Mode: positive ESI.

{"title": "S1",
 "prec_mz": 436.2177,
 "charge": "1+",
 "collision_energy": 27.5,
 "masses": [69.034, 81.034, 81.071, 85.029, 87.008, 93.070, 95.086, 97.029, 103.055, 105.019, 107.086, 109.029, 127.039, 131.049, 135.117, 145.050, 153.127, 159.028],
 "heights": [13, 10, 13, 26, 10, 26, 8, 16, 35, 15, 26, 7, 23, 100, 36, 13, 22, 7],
 "label": ["C4H5O+", "C5H5O+", "C6H9+", "C4H5O2+", "C3H3O3+", "C7H9+", "C7H11+", "C5H5O2+", "C8H7+", "C3H5O4+", "C8H11+", "C6H5O2+", "C6H7O3+", "C9H7O+", "C10H15+", "C6H9O4+", "C10H17O+", "C6H7O5+"]}
-> C19H34NO10+; most likely C19H30O10 as [M+NH4]+. No structure assigned. Confidence 0.99.

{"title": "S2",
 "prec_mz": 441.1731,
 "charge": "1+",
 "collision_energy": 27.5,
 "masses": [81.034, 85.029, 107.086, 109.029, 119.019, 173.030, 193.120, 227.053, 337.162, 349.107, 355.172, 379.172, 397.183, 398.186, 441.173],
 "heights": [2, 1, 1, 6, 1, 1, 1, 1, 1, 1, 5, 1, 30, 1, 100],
 "label": ["C5H5O+", "", "", "C6H5O2+", "", "", "", "", "", "", "", "", "C18H30NaO8+ (loss of CO2)", "", "C19H30NaO10+ (precursor)"]}
-> C19H30NaO10+; most likely C19H30O10 as [M+Na]+. No structure assigned. Confidence 0.95.

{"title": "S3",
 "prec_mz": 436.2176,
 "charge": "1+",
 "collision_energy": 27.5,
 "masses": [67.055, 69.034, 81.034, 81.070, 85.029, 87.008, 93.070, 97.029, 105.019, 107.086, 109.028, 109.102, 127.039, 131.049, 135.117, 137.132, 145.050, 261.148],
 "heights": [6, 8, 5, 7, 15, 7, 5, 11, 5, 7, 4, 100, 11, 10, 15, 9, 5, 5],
 "label": ["C5H7+", "C4H5O+", "C5H5O+", "C6H9+", "C4H5O2+", "C3H3O3+", "C7H9+", "C5H5O2+", "C3H5O4+", "C8H11+", "C6H5O2+", "C8H13+", "C6H7O3+", "C9H7O+", "C10H15+", "C10H17+", "C6H9O4+", ""]}
-> C19H34NO10+; most likely C19H30O10 as [M+NH4]+. No structure assigned. Confidence 0.94.
Structure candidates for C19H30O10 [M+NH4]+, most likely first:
  CC(C)C1=C(OC2OC(COC(=O)CC(=O)O)C(O)C(O)C2O)CC(C)(O)CC1: 0.08
  CC(C)C1=CC(OC2OC(COC(=O)CC(=O)O)C(O)C(O)C2O)C(C)(O)CC1: 0.07
  something else: 0.85

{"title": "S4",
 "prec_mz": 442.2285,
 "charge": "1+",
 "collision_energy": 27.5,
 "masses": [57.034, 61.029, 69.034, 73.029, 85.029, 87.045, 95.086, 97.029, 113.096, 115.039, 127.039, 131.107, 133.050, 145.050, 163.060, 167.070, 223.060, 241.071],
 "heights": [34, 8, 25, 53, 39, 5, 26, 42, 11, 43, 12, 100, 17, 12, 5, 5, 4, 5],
 "label": ["C3H5O+", "C2H5O2+", "C4H5O+", "C3H5O2+", "C4H5O2+", "C4H7O2+", "C7H11+", "C5H5O2+", "C7H13O+", "C5H7O3+", "C6H7O3+", "C7H15O2+", "C5H9O4+", "C6H9O4+", "C6H11O5+", "C9H11O3+", "C11H11O5+", "C11H13O6+"]}
-> C18H36NO11+; most likely C18H32O11 as [M+NH4]+. No structure assigned. Class: Fatty Acyls. Confidence 0.97.

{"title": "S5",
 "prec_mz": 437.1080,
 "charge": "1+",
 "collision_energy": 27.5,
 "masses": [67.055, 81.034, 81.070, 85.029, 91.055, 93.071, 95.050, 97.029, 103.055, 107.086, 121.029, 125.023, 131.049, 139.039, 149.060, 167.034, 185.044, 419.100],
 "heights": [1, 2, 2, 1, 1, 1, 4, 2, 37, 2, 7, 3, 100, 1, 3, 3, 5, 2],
 "label": ["", "", "", "", "", "", "", "", "C8H7+", "", "C7H5O2+", "", "C9H7O+", "", "", "", "C8H9O5+", ""]}
-> C20H21O11+; most likely C20H20O11 as [M+H]+. No structure assigned. Confidence 0.71.

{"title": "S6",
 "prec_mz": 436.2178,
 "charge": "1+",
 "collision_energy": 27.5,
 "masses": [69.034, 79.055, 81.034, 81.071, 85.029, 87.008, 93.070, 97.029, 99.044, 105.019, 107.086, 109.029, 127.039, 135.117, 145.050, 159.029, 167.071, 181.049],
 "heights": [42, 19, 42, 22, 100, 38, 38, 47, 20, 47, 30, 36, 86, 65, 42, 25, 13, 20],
 "label": ["C4H5O+", "C6H7+", "C5H5O+", "C6H9+", "C4H5O2+", "C3H3O3+", "C7H9+", "C5H5O2+", "C5H7O2+", "C3H5O4+", "C8H11+", "C6H5O2+", "C6H7O3+", "C10H15+", "C6H9O4+", "C6H7O5+", "C9H11O3+", "C9H9O4+"]}
-> C19H34NO10+; most likely C19H30O10 as [M+NH4]+. No structure assigned. Class: Prenol lipids. Confidence 0.99.
Structure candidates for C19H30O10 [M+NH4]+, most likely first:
  CC(C)C1=CC(OC2OC(COC(=O)CC(=O)O)C(O)C(O)C2O)C(C)(O)CC1: 0.09
  CC(C)C1=C(OC2OC(COC(=O)CC(=O)O)C(O)C(O)C2O)CC(C)(O)CC1: 0.06
  something else: 0.85

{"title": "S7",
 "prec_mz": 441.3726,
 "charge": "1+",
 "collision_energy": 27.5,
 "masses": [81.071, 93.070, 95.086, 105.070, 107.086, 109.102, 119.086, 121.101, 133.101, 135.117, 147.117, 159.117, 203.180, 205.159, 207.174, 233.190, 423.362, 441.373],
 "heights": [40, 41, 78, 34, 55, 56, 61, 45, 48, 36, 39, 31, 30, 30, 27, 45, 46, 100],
 "label": ["C6H9+", "C7H9+", "C7H11+", "C8H9+", "C8H11+", "C8H13+", "C9H11+", "C9H13+", "C10H13+", "C10H15+", "C11H15+", "C12H15+", "C15H23+", "C14H21O+", "C14H23O+", "C16H25O+", "C30H47O+ (loss of H2O)", "C30H49O2+ (precursor)"]}
-> Composition C30H49O2+; not identified further. Class: Prenol lipids. Confidence 1.00.

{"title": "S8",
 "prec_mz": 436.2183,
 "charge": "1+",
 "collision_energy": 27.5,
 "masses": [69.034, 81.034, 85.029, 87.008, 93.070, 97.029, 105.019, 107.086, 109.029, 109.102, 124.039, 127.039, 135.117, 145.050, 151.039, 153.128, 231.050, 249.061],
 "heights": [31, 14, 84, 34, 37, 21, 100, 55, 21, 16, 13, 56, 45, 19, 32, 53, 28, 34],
 "label": ["C4H5O+", "C5H5O+", "C4H5O2+", "C3H3O3+", "C7H9+", "C5H5O2+", "C3H5O4+", "C8H11+", "C6H5O2+", "C8H13+", "", "C6H7O3+", "C10H15+", "C6H9O4+", "C8H7O3+", "C10H17O+", "C9H11O7+", "C9H13O8+"]}
-> C19H34NO10+; most likely C19H30O10 as [M+NH4]+. No structure assigned. Confidence 0.95.
Structure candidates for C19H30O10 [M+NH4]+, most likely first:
  CC(C)C1=CC(OC2OC(COC(=O)CC(=O)O)C(O)C(O)C2O)C(C)(O)CC1: 0.10
  CC(C)C1=C(OC2OC(COC(=O)CC(=O)O)C(O)C(O)C2O)CC(C)(O)CC1: 0.04
  something else: 0.86

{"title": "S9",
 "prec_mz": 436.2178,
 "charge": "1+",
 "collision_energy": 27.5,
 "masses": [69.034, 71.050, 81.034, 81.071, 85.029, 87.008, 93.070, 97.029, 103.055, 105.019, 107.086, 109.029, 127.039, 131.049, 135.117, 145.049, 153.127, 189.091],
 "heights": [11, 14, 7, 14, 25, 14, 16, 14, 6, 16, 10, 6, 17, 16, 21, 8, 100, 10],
 "label": ["C4H5O+", "C4H7O+", "C5H5O+", "C6H9+", "C4H5O2+", "C3H3O3+", "C7H9+", "C5H5O2+", "C8H7+", "C3H5O4+", "C8H11+", "C6H5O2+", "C6H7O3+", "C9H7O+", "C10H15+", "C6H9O4+", "C10H17O+", "C12H13O2+"]}
-> C19H34NO10+; most likely C19H30O10 as [M+NH4]+. No structure assigned. Confidence 0.97.

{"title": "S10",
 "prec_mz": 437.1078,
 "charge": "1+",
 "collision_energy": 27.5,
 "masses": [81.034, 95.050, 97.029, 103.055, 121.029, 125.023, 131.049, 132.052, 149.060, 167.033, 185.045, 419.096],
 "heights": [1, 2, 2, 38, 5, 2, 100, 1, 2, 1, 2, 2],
 "label": ["", "", "", "C8H7+", "C7H5O2+", "", "C9H7O+", "", "", "", "", ""]}
-> C20H21O11+; most likely C20H20O11 as [M+H]+. No structure assigned. Confidence 0.71.

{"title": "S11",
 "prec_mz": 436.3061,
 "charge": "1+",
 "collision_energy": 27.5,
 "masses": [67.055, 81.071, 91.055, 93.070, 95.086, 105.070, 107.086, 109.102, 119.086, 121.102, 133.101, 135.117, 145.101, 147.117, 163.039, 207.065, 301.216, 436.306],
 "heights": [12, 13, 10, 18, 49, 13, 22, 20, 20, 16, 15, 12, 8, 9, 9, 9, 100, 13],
 "label": ["C5H7+", "C6H9+", "C7H7+", "C7H9+", "C7H11+", "C8H9+", "C8H11+", "C8H13+", "C9H11+", "C9H13+", "C10H13+", "C10H15+", "C11H13+", "C11H15+", "C9H7O3+", "C11H11O4+", "C20H29O2+", "C25H42NO5+ (precursor)"]}
-> Composition C25H42NO5+; not identified further. Class: Prenol lipids. Confidence 1.00.

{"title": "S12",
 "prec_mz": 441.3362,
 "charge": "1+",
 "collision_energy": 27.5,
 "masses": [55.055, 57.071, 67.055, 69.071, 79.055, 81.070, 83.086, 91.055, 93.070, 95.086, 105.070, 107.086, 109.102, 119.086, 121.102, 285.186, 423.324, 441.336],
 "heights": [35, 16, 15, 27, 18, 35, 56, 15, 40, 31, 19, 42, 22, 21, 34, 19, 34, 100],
 "label": ["C4H7+", "C4H9+", "C5H7+", "C5H9+", "C6H7+", "C6H9+", "C6H11+", "C7H7+", "C7H9+", "C7H11+", "C8H9+", "C8H11+", "C8H13+", "C9H11+", "C9H13+", "C19H25O2+", "", "C29H45O3+ (precursor)"]}
-> Composition C29H45O3+; not identified further. Confidence 1.00.

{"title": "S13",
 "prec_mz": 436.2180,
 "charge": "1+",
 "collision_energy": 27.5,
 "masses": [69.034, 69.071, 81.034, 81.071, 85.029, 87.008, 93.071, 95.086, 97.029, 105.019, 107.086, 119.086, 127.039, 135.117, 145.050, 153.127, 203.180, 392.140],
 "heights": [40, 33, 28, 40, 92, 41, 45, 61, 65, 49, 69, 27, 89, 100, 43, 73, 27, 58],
 "label": ["C4H5O+", "C5H9+", "C5H5O+", "C6H9+", "C4H5O2+", "C3H3O3+", "C7H9+", "C7H11+", "C5H5O2+", "C3H5O4+", "C8H11+", "C9H11+", "C6H7O3+", "C10H15+", "C6H9O4+", "C10H17O+", "C15H23+", ""]}
-> C19H34NO10+; most likely C19H30O10 as [M+NH4]+. No structure assigned. Confidence 0.98.
Structure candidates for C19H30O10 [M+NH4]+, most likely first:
  CC(C)C1=C(OC2OC(COC(=O)CC(=O)O)C(O)C(O)C2O)CC(C)(O)CC1: 0.08
  CC(C)C1=CC(OC2OC(COC(=O)CC(=O)O)C(O)C(O)C2O)C(C)(O)CC1: 0.07
  something else: 0.85

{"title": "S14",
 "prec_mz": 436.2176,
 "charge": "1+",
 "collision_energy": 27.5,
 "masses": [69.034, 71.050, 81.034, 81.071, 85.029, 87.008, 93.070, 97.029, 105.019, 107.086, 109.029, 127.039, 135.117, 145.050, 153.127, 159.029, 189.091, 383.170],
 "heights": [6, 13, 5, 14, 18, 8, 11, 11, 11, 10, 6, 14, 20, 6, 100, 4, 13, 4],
 "label": ["C4H5O+", "C4H7O+", "C5H5O+", "C6H9+", "C4H5O2+", "C3H3O3+", "C7H9+", "C5H5O2+", "C3H5O4+", "C8H11+", "C6H5O2+", "C6H7O3+", "C10H15+", "C6H9O4+", "C10H17O+", "", "C12H13O2+", ""]}
-> C19H34NO10+; most likely C19H30O10 as [M+NH4]+. No structure assigned. Confidence 0.97.

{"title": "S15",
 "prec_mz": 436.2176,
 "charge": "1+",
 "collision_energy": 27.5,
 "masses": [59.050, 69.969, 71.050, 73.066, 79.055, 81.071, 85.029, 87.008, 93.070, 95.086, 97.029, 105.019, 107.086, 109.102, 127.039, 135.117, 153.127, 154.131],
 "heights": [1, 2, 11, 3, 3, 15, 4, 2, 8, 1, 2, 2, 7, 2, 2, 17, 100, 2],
 "label": ["", "", "C4H7O+", "", "", "C6H9+", "", "", "C7H9+", "", "", "", "C8H11+", "", "", "C10H15+", "C10H17O+", ""]}
-> C19H34NO10+; most likely C19H30O10 as [M+NH4]+. No structure assigned. Confidence 1.00.

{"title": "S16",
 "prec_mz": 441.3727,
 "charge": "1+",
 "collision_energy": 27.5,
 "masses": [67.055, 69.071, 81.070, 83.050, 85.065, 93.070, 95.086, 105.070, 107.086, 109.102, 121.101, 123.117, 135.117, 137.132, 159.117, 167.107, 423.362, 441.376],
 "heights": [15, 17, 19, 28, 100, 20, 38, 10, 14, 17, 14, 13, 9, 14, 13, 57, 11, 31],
 "label": ["C5H7+", "C5H9+", "C6H9+", "C5H7O+", "C5H9O+", "C7H9+", "C7H11+", "C8H9+", "C8H11+", "C8H13+", "C9H13+", "C9H15+", "C10H15+", "C10H17+", "C12H15+", "C10H15O2+", "C30H47O+ (loss of H2O)", "C30H49O2+ (precursor)"]}
-> Composition C30H49O2+; not identified further. Class: Prenol lipids. Confidence 1.00.

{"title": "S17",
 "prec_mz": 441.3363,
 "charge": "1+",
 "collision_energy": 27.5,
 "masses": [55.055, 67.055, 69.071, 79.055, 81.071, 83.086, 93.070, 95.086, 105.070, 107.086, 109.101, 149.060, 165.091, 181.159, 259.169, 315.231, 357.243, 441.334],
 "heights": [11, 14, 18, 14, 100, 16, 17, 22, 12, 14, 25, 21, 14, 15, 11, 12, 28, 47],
 "label": ["C4H7+", "C5H7+", "C5H9+", "C6H7+", "C6H9+", "C6H11+", "C7H9+", "C7H11+", "C8H9+", "C8H11+", "C8H13+", "C9H9O2+", "C10H13O2+", "C12H21O+", "C17H23O2+", "", "C23H33O3+ (loss of C6H12)", "C29H45O3+ (precursor)"]}
-> Composition C29H45O3+; not identified further. Confidence 0.99.

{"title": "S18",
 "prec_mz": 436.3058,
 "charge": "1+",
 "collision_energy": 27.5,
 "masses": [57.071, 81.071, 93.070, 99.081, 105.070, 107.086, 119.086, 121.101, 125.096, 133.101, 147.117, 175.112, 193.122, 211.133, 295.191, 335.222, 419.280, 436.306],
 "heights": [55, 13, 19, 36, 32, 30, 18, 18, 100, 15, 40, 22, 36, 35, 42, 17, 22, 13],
 "label": ["C4H9+", "C6H9+", "C7H9+", "C6H11O+", "C8H9+", "C8H11+", "C9H11+", "C9H13+", "C8H13O+", "C10H13+", "C11H15+", "C12H15O+", "C12H17O2+", "C12H19O3+", "C17H27O4+", "C20H31O4+", "C25H39O5+ (loss of NH3)", "C25H42NO5+ (precursor)"]}
-> C25H42NO5+; most likely C25H38O5 as [M+NH4]+. No structure assigned. Confidence 0.93.

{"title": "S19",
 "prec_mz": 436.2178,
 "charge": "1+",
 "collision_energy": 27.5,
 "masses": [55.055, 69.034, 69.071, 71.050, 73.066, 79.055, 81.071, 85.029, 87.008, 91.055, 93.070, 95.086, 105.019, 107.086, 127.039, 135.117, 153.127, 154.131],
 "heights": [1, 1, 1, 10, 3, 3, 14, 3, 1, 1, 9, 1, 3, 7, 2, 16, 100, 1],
 "label": ["", "", "", "C4H7O+", "", "", "C6H9+", "", "", "", "C7H9+", "", "", "C8H11+", "", "C10H15+", "C10H17O+", ""]}
-> C19H34NO10+; most likely C19H30O10 as [M+NH4]+. No structure assigned. Confidence 1.00.

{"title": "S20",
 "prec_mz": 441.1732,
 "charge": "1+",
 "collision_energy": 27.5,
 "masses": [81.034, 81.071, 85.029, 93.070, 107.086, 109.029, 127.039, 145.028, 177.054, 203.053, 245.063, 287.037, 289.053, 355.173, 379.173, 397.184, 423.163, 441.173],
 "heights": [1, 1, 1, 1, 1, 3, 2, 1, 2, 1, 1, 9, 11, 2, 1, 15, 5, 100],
 "label": ["C5H5O+", "C6H9+", "C4H5O2+", "C7H9+", "C8H11+", "C6H5O2+", "C6H7O3+", "C9H5O2+", "C10H9O3+", "C6H12NaO6+", "C8H14NaO7+", "C9H12NaO9+", "C9H14NaO9+", "C16H28NaO7+ (loss of C3H2O3)", "C18H28NaO7+ (loss of CH2O3)", "C18H30NaO8+ (loss of CO2)", "C19H28NaO9+ (loss of H2O)", "C19H30NaO10+ (precursor)"]}
-> C19H30NaO10+; most likely C19H30O10 as [M+Na]+. No structure assigned. Confidence 0.96.
Structure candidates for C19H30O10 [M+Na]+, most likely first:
  CC(C)C1=CC(OC2OC(COC(=O)CC(=O)O)C(O)C(O)C2O)C(C)(O)CC1: 0.07
  C=CC(C)(O)CCC=C(C)COC1OC(COC(=O)CC(=O)O)C(O)C(O)C1O (in silico): 0.03
  something else: 0.90

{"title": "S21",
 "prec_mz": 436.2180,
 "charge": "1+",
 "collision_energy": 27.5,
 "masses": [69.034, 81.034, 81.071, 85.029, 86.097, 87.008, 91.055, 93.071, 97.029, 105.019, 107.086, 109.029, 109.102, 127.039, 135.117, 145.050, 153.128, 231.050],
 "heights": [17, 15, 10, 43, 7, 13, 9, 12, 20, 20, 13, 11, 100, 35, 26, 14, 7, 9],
 "label": ["C4H5O+", "C5H5O+", "C6H9+", "C4H5O2+", "", "C3H3O3+", "C7H7+", "C7H9+", "C5H5O2+", "C3H5O4+", "C8H11+", "C6H5O2+", "C8H13+", "C6H7O3+", "C10H15+", "C6H9O4+", "C10H17O+", "C9H11O7+"]}
-> C19H34NO10+; most likely C19H30O10 as [M+NH4]+. No structure assigned. Confidence 0.96.
Structure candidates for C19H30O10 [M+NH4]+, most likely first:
  CC(C)C1=C(OC2OC(COC(=O)CC(=O)O)C(O)C(O)C2O)CC(C)(O)CC1: 0.08
  CC(C)C1=CC(OC2OC(COC(=O)CC(=O)O)C(O)C(O)C2O)C(C)(O)CC1: 0.07
  something else: 0.85

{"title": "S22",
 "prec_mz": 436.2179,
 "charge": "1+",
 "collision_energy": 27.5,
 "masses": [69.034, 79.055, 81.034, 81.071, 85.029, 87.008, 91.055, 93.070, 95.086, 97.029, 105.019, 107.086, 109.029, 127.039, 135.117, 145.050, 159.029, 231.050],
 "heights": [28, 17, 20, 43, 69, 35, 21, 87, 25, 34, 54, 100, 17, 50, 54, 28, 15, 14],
 "label": ["C4H5O+", "C6H7+", "C5H5O+", "C6H9+", "C4H5O2+", "", "C7H7+", "C7H9+", "C7H11+", "C5H5O2+", "", "C8H11+", "C6H5O2+", "C6H7O3+", "C10H15+", "C6H9O4+", "C6H7O5+", ""]}
-> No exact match. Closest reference: 2-[(2E)-4-hydroxy-3,7-dimethylocta-2,6-dienoxy]-6-(hydroxymethyl)oxane-3,4,5-triol, CC(C)=CCC(O)C(C)=CCOC1OC(CO)C(O)C(O)C1O ([M+NH4]+ 350.2173), shifted by +86.0004 (+C3H2O3). Likely C19H30O10, observed as [M+NH4]+. Treat the relationship as a lead only.

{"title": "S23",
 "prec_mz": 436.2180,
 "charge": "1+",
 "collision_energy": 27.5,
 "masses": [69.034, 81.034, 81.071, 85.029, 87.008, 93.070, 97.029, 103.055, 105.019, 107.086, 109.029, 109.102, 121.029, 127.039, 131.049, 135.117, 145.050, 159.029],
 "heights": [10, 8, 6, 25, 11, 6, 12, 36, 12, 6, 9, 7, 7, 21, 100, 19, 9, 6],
 "label": ["C4H5O+", "C5H5O+", "C6H9+", "C4H5O2+", "C3H3O3+", "C7H9+", "C5H5O2+", "C8H7+", "C3H5O4+", "C8H11+", "C6H5O2+", "C8H13+", "C7H5O2+", "C6H7O3+", "C9H7O+", "C10H15+", "C6H9O4+", "C6H7O5+"]}
-> C19H34NO10+; most likely C19H30O10 as [M+NH4]+. No structure assigned. Confidence 0.99.

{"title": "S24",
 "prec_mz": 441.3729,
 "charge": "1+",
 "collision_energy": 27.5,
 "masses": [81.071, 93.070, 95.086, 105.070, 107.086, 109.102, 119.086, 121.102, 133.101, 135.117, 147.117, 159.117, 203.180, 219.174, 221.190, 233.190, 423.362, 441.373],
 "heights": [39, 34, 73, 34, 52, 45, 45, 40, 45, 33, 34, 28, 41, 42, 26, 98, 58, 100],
 "label": ["C6H9+", "C7H9+", "C7H11+", "C8H9+", "C8H11+", "C8H13+", "C9H11+", "C9H13+", "C10H13+", "C10H15+", "C11H15+", "C12H15+", "C15H23+", "C15H23O+", "C15H25O+", "C16H25O+", "C30H47O+ (loss of H2O)", "C30H49O2+ (precursor)"]}
-> Composition C30H49O2+; not identified further. Class: Prenol lipids. Confidence 1.00.

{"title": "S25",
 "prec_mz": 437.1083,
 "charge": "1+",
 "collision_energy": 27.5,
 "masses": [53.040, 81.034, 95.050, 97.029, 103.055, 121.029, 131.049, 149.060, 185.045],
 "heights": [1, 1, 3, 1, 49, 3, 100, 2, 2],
 "label": ["", "", "", "", "C8H7+", "", "C9H7O+", "", ""]}
-> C20H21O11+; most likely C20H20O11 as [M+H]+. No structure assigned. Confidence 0.71.

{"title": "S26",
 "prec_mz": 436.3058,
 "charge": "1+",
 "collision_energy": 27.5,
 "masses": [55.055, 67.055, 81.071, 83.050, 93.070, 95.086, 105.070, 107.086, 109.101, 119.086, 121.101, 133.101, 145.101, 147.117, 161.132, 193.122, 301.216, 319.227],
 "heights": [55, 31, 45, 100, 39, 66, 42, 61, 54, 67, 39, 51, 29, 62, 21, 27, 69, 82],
 "label": ["C4H7+", "C5H7+", "C6H9+", "C5H7O+", "C7H9+", "C7H11+", "C8H9+", "C8H11+", "C8H13+", "C9H11+", "C9H13+", "C10H13+", "C11H13+", "C11H15+", "C12H17+", "C12H17O2+", "", "C20H31O3+"]}
-> C25H42NO5+; most likely C25H38O5 as [M+NH4]+. No structure assigned. Class: Prenol lipids. Confidence 0.97.

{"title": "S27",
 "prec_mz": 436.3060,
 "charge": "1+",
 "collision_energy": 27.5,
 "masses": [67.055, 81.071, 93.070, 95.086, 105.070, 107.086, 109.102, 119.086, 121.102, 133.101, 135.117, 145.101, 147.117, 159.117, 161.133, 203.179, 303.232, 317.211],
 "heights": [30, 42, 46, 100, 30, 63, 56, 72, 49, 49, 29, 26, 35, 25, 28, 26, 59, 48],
 "label": ["C5H7+", "C6H9+", "C7H9+", "C7H11+", "C8H9+", "C8H11+", "C8H13+", "C9H11+", "C9H13+", "C10H13+", "C10H15+", "C11H13+", "C11H15+", "C12H15+", "C12H17+", "C15H23+", "C20H31O2+", "C20H29O3+"]}
-> C25H42NO5+; most likely C25H38O5 as [M+NH4]+. No structure assigned. Class: Prenol lipids. Confidence 0.99.

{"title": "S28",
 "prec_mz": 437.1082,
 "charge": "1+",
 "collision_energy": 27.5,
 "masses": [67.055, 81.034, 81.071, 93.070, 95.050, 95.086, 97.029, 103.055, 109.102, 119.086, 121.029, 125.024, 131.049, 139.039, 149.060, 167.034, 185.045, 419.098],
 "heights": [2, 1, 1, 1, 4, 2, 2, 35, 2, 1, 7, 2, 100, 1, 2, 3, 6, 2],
 "label": ["", "", "", "", "", "", "", "C8H7+", "", "", "C7H5O2+", "", "C9H7O+", "", "", "", "C8H9O5+", ""]}
-> C20H21O11+; most likely C20H20O11 as [M+H]+. No structure assigned. Confidence 0.71.

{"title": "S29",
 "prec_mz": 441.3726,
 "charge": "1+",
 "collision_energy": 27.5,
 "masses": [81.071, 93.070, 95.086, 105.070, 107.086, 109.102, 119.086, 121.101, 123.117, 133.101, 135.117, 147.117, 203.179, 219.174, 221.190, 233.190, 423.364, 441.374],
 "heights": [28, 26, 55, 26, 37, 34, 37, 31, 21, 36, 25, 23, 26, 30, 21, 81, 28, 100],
 "label": ["C6H9+", "C7H9+", "C7H11+", "C8H9+", "C8H11+", "C8H13+", "C9H11+", "C9H13+", "C9H15+", "C10H13+", "C10H15+", "C11H15+", "C15H23+", "C15H23O+", "C15H25O+", "C16H25O+", "C30H47O+ (loss of H2O)", "C30H49O2+ (precursor)"]}
-> Composition C30H49O2+; not identified further. Class: Prenol lipids. Confidence 1.00.

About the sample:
Source given for the study: Solidago canadensis
Instrument: Q Exactive
Title: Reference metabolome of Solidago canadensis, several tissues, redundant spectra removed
